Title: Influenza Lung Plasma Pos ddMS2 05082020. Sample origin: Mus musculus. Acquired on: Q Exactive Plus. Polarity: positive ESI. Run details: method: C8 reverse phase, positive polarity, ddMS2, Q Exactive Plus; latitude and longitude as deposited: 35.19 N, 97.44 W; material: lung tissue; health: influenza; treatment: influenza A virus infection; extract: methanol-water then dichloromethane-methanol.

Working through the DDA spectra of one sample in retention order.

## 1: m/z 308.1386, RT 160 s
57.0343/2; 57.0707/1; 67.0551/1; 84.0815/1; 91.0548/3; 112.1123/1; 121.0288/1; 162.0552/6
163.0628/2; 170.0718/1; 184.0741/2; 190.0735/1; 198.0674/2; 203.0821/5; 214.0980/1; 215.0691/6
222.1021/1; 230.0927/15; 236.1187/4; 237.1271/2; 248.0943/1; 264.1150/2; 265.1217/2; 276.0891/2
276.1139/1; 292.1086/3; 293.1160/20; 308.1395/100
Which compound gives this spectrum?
Ion C18H18N3O2+, likely [M+H]+ of C18H17N3O2; structure open. Confidence 0.95.
Peaks: 308.1395 = C18H18N3O2+ precursor; 293.1160 = C17H15N3O2+•; 292.1086 = C17H14N3O2+ (loss of CH4); 276.1139 = C17H14N3O+ (loss of CH4O); 264.1150 = C16H14N3O+ (loss of C2H4O); 237.1271 = C15H15N3+•; 236.1187 = C15H14N3+ (loss of C3H4O2); 230.0927 = C12H12N3O2+ (loss of C6H6); 215.0691 = C11H9N3O2+•; 214.0980 = C12H12N3O+ (loss of C6H6O); 203.0821 = C11H11N2O2+ (loss of C7H7N); 198.0674 = C11H8N3O+ (loss of C7H10O); 170.0718 = C10H8N3+ (loss of C8H10O2); 162.0552 = C9H8NO2+ (loss of C9H10N2); 121.0288 = C7H5O2+ (loss of C11H13N3); 91.0548 = C7H7+; 84.0815 = C5H10N+; 67.0551 = C5H7+; 57.0707 = C4H9+; 57.0343 = C3H5O+
Structure candidates for C18H17N3O2 [M+H]+, most likely first: COc1cc(-c2cnc(N)c(Cc3ccccc3)n2)ccc1O (in silico): 19%; something else: 81%

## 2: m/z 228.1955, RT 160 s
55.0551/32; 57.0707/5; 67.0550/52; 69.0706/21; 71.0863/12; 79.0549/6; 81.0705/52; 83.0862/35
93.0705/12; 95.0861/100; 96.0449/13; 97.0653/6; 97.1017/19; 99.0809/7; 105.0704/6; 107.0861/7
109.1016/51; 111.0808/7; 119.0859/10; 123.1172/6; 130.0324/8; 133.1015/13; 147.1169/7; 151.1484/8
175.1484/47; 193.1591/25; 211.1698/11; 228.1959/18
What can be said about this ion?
Composition C13H26NO2+; not identified further. Confidence 0.99.
Peaks: 228.1959 = C13H26NO2+ precursor; 211.1698 = C13H23O2+ (loss of NH3); 193.1591 = C13H21O+ (loss of H2O + NH3); 175.1484 = C13H19+ (loss of 2 H2O + NH3); 151.1484 = C11H19+ (loss of C2H7NO2); 147.1169 = C11H15+ (loss of C2H11NO2); 133.1015 = C10H13+ (loss of C3H13NO2); 123.1172 = C9H15+ (loss of C4H11NO2); 119.0859 = C9H11+ (loss of C4H15NO2); 111.0808 = C7H11O+ (loss of C6H15NO); 109.1016 = C8H13+ (loss of C5H13NO2); 107.0861 = C8H11+ (loss of C5H15NO2); 105.0704 = C8H9+ (loss of C5H17NO2); 99.0809 = C6H11O+ (loss of C7H15NO); 97.1017 = C7H13+ (loss of C6H13NO2); 97.0653 = C6H9O+ (loss of C7H17NO); 95.0861 = C7H11+ (loss of C6H15NO2); 93.0705 = C7H9+ (loss of C6H17NO2); 83.0862 = C6H11+ (loss of C7H15NO2); 81.0705 = C6H9+ (loss of C7H17NO2); 79.0549 = C6H7+ (loss of C7H19NO2); 71.0863 = C5H11+ (loss of C8H15NO2); 69.0706 = C5H9+ (loss of C8H17NO2); 67.0550 = C5H7+ (loss of C8H19NO2); 57.0707 = C4H9+ (loss of C9H17NO2); 55.0551 = C4H7+ (loss of C9H19NO2)

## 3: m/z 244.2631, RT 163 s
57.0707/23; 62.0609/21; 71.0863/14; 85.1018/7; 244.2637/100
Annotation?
Ion C15H34NO+, likely [M+H]+ of C15H33NO; structure open. Confidence 0.99.
Peaks: 244.2637 = C15H34NO+ precursor; 85.1018 = C6H13+ (loss of C9H21NO); 71.0863 = C5H11+ (loss of C10H23NO); 62.0609 = C2H8NO+ (loss of C13H26); 57.0707 = C4H9+ (loss of C11H25NO)
Structure candidates for C15H33NO [M+H]+, most likely first: 2-(tridecan-2-ylamino)ethanol, CCCCCCCCCCCC(C)NCCO: 16%; something else: 84%
